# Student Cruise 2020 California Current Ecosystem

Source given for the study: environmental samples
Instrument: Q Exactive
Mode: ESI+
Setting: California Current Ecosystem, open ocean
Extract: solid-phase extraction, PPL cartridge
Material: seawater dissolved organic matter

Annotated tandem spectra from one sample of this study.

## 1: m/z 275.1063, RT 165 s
- S (50-100%): 172.043 [C7H10NO2S+]
- M (10-50%): 86.097 [C5H12N+] 101.043 [C5H9S+] 116.071 [C5H10NO2+] 144.066 [C6H10NO3+] 176.092 [C7H14NO4+ loss of C4H5NS] 257.128 275.106 [precursor]
- W (0-10%): 84.045 [C4H6NO+] 102.055 140.071 [C7H10NO2+] 158.082 162.077 [C6H12NO4+] 215.120 229.136 243.113 257.170 258.081 [C11H16NO4S+ loss of NH3]
Annotation: Best ion formula, uncertain: C11H19N2O4S+. Estimated probability 0.63.

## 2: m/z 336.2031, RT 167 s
- S (50-100%): 112.087 [C5H10N3+] 319.177 [C16H23N4O3+ loss of NH3]
- M (10-50%): 88.076 [C4H10NO+] 98.060 [C5H8NO+] 115.087 [C5H11N2O+] 120.081 [C8H10N+] 122.072 [C6H8N3+] 140.082 [C6H10N3O+] 157.109 [C6H13N4O+] 180.102 [C10H14NO2+] 195.065 [C8H9N3O3+•] 259.155 [C14H19N4O+ loss of C2H7NO2] 260.128 276.171 [C15H22N3O2+ loss of CH4N2O] 277.155 [C13H19N5O2+•] 302.150 318.140 319.130
Annotation: Likely formula C16H25N5O3 ([M+H]+, ion C16H26N5O3+). Class: Carboxylic acids and derivatives. Estimated probability 0.94.

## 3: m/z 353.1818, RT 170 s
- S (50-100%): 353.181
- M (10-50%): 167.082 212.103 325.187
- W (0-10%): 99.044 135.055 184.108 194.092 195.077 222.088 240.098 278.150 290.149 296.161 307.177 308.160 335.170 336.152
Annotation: Unknown.

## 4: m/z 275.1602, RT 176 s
- S (50-100%): 176.092 [C7H14NO4+ loss of C5H9NO]
- M (10-50%): 84.045 [C4H6NO+] 116.071 [C5H10NO2+] 144.066 [C6H10NO3+] 257.129
- W (0-10%): 86.097 [C5H12N+] 102.056 158.081 [C7H12NO3+] 159.065 [C7H11O4+] 162.076 [C6H12NO4+] 215.140 229.134 233.129 243.113
Annotation: Likely formula C12H22N2O5 ([M+H]+, ion C12H23N2O5+). Estimated probability 0.96.

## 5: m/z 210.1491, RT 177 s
- S (50-100%): 119.086 [C9H11+ loss of C3H9NO2] 151.112 [C10H15O+ loss of C2H5NO]
- M (10-50%): 91.055 [C7H7+] 93.070 [C7H9+] 178.123 [C11H16NO+ loss of CH4O] 210.149 [precursor]
- W (0-10%): 107.086 [C8H11+] 121.102 133.101 150.092 178.087 192.103 196.134 [C11H18NO2+ loss of CH2]
Annotation: Composition C12H20NO2+; not identified further. Estimated probability 1.00.

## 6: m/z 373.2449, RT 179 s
- S (50-100%): 144.066 [C6H10NO3+] 161.092 [C6H13N2O3+]
- M (10-50%): 84.045 [C4H6NO+] 86.097 [C5H12N+] 185.165 [C10H21N2O+]
- W (0-10%): 101.071 213.160 [C11H21N2O2+] 260.161 [C11H22N3O4+]
Annotation: Likely formula C17H32N4O5 ([M+H]+, ion C17H33N4O5+). Estimated probability 1.00.

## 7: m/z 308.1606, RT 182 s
- S (50-100%): 120.081 [C8H10N+] 144.066 [C6H10NO3+] 161.092 [C6H13N2O3+]
- M (10-50%): 84.045 [C4H6NO+] 291.134 [C15H19N2O4+ loss of NH3]
- W (0-10%): 113.060 115.039 131.049 [C9H7O+] 165.102 [C9H13N2O+] 263.138 274.107
Annotation: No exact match. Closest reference: Phe-Gln, NC(=O)CCC(NC(=O)C(N)Cc1ccccc1)C(=O)O ([M+H]+ 294.1448), shifted by +14.0157 (+CH2). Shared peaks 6, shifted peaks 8. Ion C15H22N3O4+, neutral C15H21N3O4. Reads as one more CH2 (methylated form or homolog). The formula is firmer than the structure.

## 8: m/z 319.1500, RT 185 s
- S (50-100%): 84.045 [C4H6NO+] 98.061 [C5H8NO+] 144.066 [C6H10NO3+] 301.139
- M (10-50%): 116.071 [C5H10NO2+] 176.092 [C7H14NO4+] 195.077 241.118 [C11H17N2O4+ loss of C2H6O3] 255.098 [C11H15N2O5+ loss of C2H8O2] 269.113 [C12H17N2O5+ loss of CH6O2]
- W (0-10%): 158.081 [C7H12NO3+] 167.082 [C8H11N2O2+] 227.102 287.121
Annotation: Likely formula C13H22N2O7 ([M+H]+, ion C13H23N2O7+). Estimated probability 0.99.
Structure candidates for C13H22N2O7 [M+H]+, most likely first: COC(=O)CCC(N)C(=O)NC(CCC(=O)OC)C(=O)OC (0.27) | COC(=O)CCC(NC(=O)CCC(N)C(=O)OC)C(=O)OC (0.06) | something else (0.67)

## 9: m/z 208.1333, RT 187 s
- S (50-100%): 176.107 [C11H14NO+ loss of CH4O] 208.133 [precursor]
- M (10-50%): 148.112 [C10H14N+ loss of C2H4O2] 163.087 190.123 [C12H16NO+ loss of H2O]
- W (0-10%): 84.960 120.081 134.097 [C9H12N+ loss of C3H6O2] 138.091 148.076 162.091 [C10H12NO+ loss of C2H6O] 162.128 [C11H16N+ loss of CH2O2] 180.102 [C10H14NO2+ loss of C2H4] 190.086
Annotation: Composition C12H18NO2+; not identified further. Estimated probability 1.00.

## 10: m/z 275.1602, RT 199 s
- S (50-100%): 132.102 [C6H14NO2+] 162.076 [C6H12NO4+] 243.113
- M (10-50%): 84.045 [C4H6NO+] 86.097 [C5H12N+] 88.076 [C4H10NO+] 102.055 [C4H8NO2+] 144.066 [C6H10NO3+] 183.113 [C9H15N2O2+ loss of C3H8O3] 198.113 [C10H16NO3+ loss of C2H7NO2] 215.119 229.135 257.128 258.133
- W (0-10%): 95.050 [C6H7O+] 109.065 [C7H9O+] 197.129 [C10H17N2O2+ loss of C2H6O3] 243.135 [C11H19N2O4+ loss of CH4O]
Annotation: Likely formula C12H22N2O5 ([M+H]+, ion C12H23N2O5+). Estimated probability 0.99.

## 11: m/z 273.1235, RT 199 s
- S (50-100%): 273.124 [precursor]
- W (0-10%): 86.097 [C5H12N+] 93.070 [C7H9+] 139.075 [C8H11O2+] 162.091 [C10H12NO+] 165.066 [C8H9N2O2+] 176.071 [C10H10NO2+ loss of C5H7NO] 186.091 [C12H12NO+ loss of C3H5NO2] 190.087 [C11H12NO2+ loss of C4H5NO] 200.107 [C13H14NO+ loss of C2H3NO2] 213.103 [C13H13N2O+ loss of C2H4O2] 214.086 [C13H12NO2+ loss of C2H5NO] 227.118 [C14H15N2O+ loss of CH2O2] 228.102 [C14H14NO2+ loss of CH3NO] 231.113 [C13H15N2O2+ loss of C2H2O] 245.129 [C14H17N2O2+ loss of CO] 255.113 256.095
Annotation: Composition C15H17N2O3+; not identified further. Estimated probability 1.00.

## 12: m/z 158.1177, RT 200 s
- S (50-100%): 158.118 [precursor]
- M (10-50%): 81.071 [C6H9+ loss of C2H7NO2] 95.086 [C7H11+ loss of CH5NO2] 140.107 [C8H14NO+ loss of H2O]
- W (0-10%): 78.998 79.055 [C6H7+ loss of C2H9NO2] 84.045 [C4H6NO+ loss of C4H10O] 97.008 97.102 [C7H13+ loss of CH3NO2] 98.061 [C5H8NO+ loss of C3H8O] 98.097 [C6H12N+ loss of C2H4O2] 99.081 [C6H11O+ loss of C2H5NO] 102.092 [C5H12NO+ loss of C3H4O] 106.992 123.081 [C8H11O+ loss of H2O + NH3] 125.003 140.053 141.091 [C8H13O2+ loss of NH3]
Annotation: Composition C8H16NO2+; not identified further. Estimated probability 1.00.

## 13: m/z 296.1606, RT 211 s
- S (50-100%): 296.160 [precursor]
- M (10-50%): 162.103 [C9H12N3+]
- W (0-10%): 84.081 [C5H10N+] 85.029 99.045 103.040 [C4H7O3+] 127.039 145.050 [C6H9O4+] 197.045 278.147 278.176 279.137
Annotation: Likely formula C14H21N3O4 ([M+H]+, ion C14H22N3O4+). Estimated probability 0.77.
Structure candidates for C14H21N3O4 [M+H]+, most likely first: Cc1cc2nc(N)n(CC(O)C(O)C(O)CO)c2cc1C (in silico) (0.19) | something else (0.81)

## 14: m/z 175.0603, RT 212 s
- S (50-100%): 119.034 [C4H7O4+ loss of C3H4O] 143.034 [C6H7O4+ loss of CH4O]
- M (10-50%): 95.086 101.024 [C4H5O3+ loss of C3H6O2]
- W (0-10%): 87.008 [C3H3O3+ loss of C4H8O2] 93.070 97.065 [C6H9O+ loss of CH2O4] 97.102 99.045 [C5H7O2+ loss of C2H4O3] 101.060 [C5H9O2+ loss of C2H2O3] 109.102 115.039 [C5H7O3+ loss of C2H4O2] 121.101 129.019 [C5H5O4+ loss of C2H6O]
Annotation: Composition C7H11O5+; not identified further. Class: Keto acids and derivatives. Estimated probability 1.00.

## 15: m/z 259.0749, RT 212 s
- S (50-100%): 142.032 [C6H8NOS+]
- M (10-50%): 170.027 [C7H8NO2S+ loss of C3H7NO2]
- W (0-10%): 80.050 [C5H6N+] 114.038 [C5H8NS+] 199.054 [C8H11N2O2S+ loss of C2H4O2] 227.049 [C9H11N2O3S+ loss of CH4O] 227.081 241.098 259.075 [precursor]
Annotation: Likely formula C10H14N2O4S ([M+H]+, ion C10H15N2O4S+). Class: Carboxylic acids and derivatives. Estimated probability 0.98.

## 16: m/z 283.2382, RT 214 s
- S (50-100%): 168.138 [C10H18NO+] 265.228 [C16H29N2O+ loss of H2O] 283.239 [precursor]
- W (0-10%): 98.097 [C6H12N+] 121.029 [C7H5O2+] 230.191 [C16H24N+ loss of 2 H2O + NH3] 251.140 266.138
Annotation: Composition C16H31N2O2+; not identified further. Estimated probability 0.91.

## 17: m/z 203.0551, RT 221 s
- S (50-100%): 119.034 [C4H7O4+ loss of C4H4O2] 143.034 [C6H7O4+ loss of C2H4O2]
- M (10-50%): 101.024 [C4H5O3+]
- W (0-10%): 83.050 85.029 85.066 [C5H9O+] 87.008 [C3H3O3+] 93.070 111.045 [C6H7O2+ loss of C2H4O4] 115.039 [C5H7O3+ loss of C3H4O3] 125.024 [C6H5O3+ loss of C2H6O3] 125.060 129.019 [C5H5O4+ loss of C3H6O2] 129.091 153.018 [C7H5O4+ loss of CH6O2]
Annotation: Composition C8H11O6+; not identified further. Estimated probability 1.00.

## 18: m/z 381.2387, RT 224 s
- S (50-100%): 381.240 [precursor]
- M (10-50%): 105.070 [C8H9+] 109.102 [C8H13+] 119.086 [C9H11+] 229.159 [C16H21O+] 246.185 [C16H24NO+]
- W (0-10%): 83.086 [C6H11+] 95.086 [C7H11+] 118.050 [C4H8NO3+] 131.086 [C10H11+] 145.101 169.101 [C13H13+] 183.117 185.133 187.148 [C14H19+] 196.125 201.164 [C15H21+] 211.148
Annotation: Level 4: C20H32N2O5 | [M+H]+.

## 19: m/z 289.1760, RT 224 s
- S (50-100%): 176.092 [C7H14NO4+]
- M (10-50%): 84.045 [C4H6NO+] 86.097 [C5H12N+] 116.071 [C5H10NO2+] 144.066 [C6H10NO3+] 257.128
- W (0-10%): 158.081 [C7H12NO3+] 159.066 [C7H11O4+] 229.133 229.155 [C11H21N2O3+ loss of C2H4O2]
Annotation: Likely formula C13H24N2O5 ([M+H]+, ion C13H25N2O5+). Class: Carboxylic acids and derivatives. Estimated probability 1.00.

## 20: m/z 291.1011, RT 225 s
- S (50-100%): 142.032 [C6H8NOS+]
- M (10-50%): 97.011 [C5H5S+] 170.027 [C7H8NO2S+] 174.058 [C7H12NO2S+] 259.075 [C10H15N2O4S+ loss of CH4O] 259.145 273.091 [C11H17N2O4S+ loss of H2O] 273.123
- W (0-10%): 80.050 [C5H6N+] 114.038 [C5H8NS+] 131.016 [C5H7O2S+] 156.066 [C7H10NO3+] 215.118 227.049 [C9H11N2O3S+ loss of C2H8O2] 231.150 241.064 [C10H13N2O3S+ loss of CH6O2] 245.130 291.100 [precursor]
Annotation: Composition C11H19N2O5S+; not identified further. Class: Carboxylic acids and derivatives. Estimated probability 0.98.

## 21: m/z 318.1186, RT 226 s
- S (50-100%): 84.045 [C4H6NO+] 116.071 [C5H10NO2+]
- W (0-10%): 318.123 [precursor]
Annotation: Best ion formula, uncertain: C13H20NO8+. Estimated probability 0.62.

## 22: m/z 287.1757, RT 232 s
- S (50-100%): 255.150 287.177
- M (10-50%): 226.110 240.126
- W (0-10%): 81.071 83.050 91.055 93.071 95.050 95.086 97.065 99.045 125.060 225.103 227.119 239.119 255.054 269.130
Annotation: Not annotated.

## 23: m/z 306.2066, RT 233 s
- S (50-100%): 306.207 [precursor]
- W (0-10%): 124.076 [C7H10NO+] 132.081 [C9H10N+] 150.055 [C8H8NO2+] 151.059 160.112 [C11H14N+] 206.081 [C11H12NO3+] 218.119 [C13H16NO2+ loss of C5H12O] 246.111 260.127 260.201 [C17H26NO+ loss of CH2O2] 274.109 274.145 288.127 288.162 288.197 [C18H26NO2+ loss of H2O] 289.119 289.156
Annotation: Composition C18H28NO3+; not identified further. Estimated probability 0.98.

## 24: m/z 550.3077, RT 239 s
- S (50-100%): 89.060 [C4H9O2+]
- M (10-50%): 75.045 [C3H7O2+] 87.045 [C4H7O2+] 99.045 [C5H7O2+] 113.060 [C6H9O2+] 117.055 [C5H9O3+] 120.081 129.055 [C6H9O3+] 131.071 [C6H11O3+] 133.086 135.065 [C5H11O4+] 138.055 145.086 159.065 [C7H11O4+] 163.097 [C7H15O4+] 173.081 [C8H13O4+] 297.154 533.280
Annotation: Likely formula C22H44O14 ([M+NH4]+, ion C22H48NO14+). Estimated probability 0.97.

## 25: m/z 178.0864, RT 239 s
- S (50-100%): 160.076 [C10H10NO+ loss of H2O]
- M (10-50%): 132.045 [C8H6NO+ loss of C2H6O] 132.081 [C9H10N+ loss of CH2O2] 178.086 [precursor]
- W (0-10%): 118.065 [C8H8N+ loss of C2H4O2] 142.065
Annotation: Composition C10H12NO2+; not identified further. Estimated probability 1.00.

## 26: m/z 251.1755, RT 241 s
- S (50-100%): 233.165 [C14H21N2O+ loss of H2O] 251.176 [precursor]
- M (10-50%): 205.170 [C13H21N2+ loss of CH2O2] 234.113
- W (0-10%): 163.123 178.123 [C11H16NO+ loss of C3H7NO] 191.119 [C11H15N2O+ loss of C3H8O] 206.118 [C12H16NO2+ loss of C2H7N] 219.114
Annotation: Likely formula C14H22N2O2 ([M+H]+, ion C14H23N2O2+). Estimated probability 0.97.

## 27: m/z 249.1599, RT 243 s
- S (50-100%): 249.161 [precursor]
- M (10-50%): 231.149 [C14H19N2O+ loss of H2O]
- W (0-10%): 110.060 [C6H8NO+] 124.076 [C7H10NO+] 133.101 158.060 175.124 [C11H15N2+ loss of C3H6O2] 176.107 [C11H14NO+ loss of C3H7NO] 186.092 [C12H12NO+ loss of C2H9NO] 201.102 [C12H13N2O+ loss of C2H8O] 203.155 [C13H19N2+ loss of CH2O2] 204.102 [C12H14NO2+ loss of C2H7N] 204.138 [C13H18NO+ loss of CH3NO] 217.099 217.134 [C13H17N2O+ loss of CH4O] 231.113 232.097 232.134 [C14H18NO2+ loss of NH3]
Annotation: Composition C14H21N2O2+; not identified further. Estimated probability 0.99.

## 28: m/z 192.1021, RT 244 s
- S (50-100%): 174.092 [C11H12NO+ loss of H2O] 192.102 [precursor]
- M (10-50%): 91.055 [C7H7+] 105.070 [C8H9+ loss of C3H5NO2] 129.070 [C10H9+ loss of CH5NO2] 131.086 [C10H11+ loss of CH3NO2] 146.097 [C10H12N+ loss of CH2O2]
- W (0-10%): 115.055 131.049 [C9H7O+ loss of C2H7NO] 132.081 [C9H10N+ loss of C2H4O2] 133.065 [C9H9O+ loss of C2H5NO] 146.060 [C9H8NO+ loss of C2H6O] 150.092 [C9H12NO+ loss of C2H2O] 157.065 [C11H9O+ loss of H2O + NH3] 164.107 [C10H14NO+ loss of CO]
Annotation: Composition C11H14NO2+; not identified further. Estimated probability 1.00.

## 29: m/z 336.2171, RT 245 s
- S (50-100%): 336.217 [precursor]
- W (0-10%): 99.044 [C5H7O2+] 107.086 [C8H11+] 112.076 [C6H10NO+] 124.076 [C7H10NO+] 125.060 [C7H9O2+] 142.087 [C7H12NO2+] 145.101 154.086 [C8H12NO2+] 164.144 [C11H18N+] 276.124 290.212 [C18H28NO2+ loss of CH2O2] 300.196 318.134 318.170 318.207 [C19H28NO3+ loss of H2O] 319.128 319.163
Annotation: Composition C19H30NO4+; not identified further. Estimated probability 0.92.
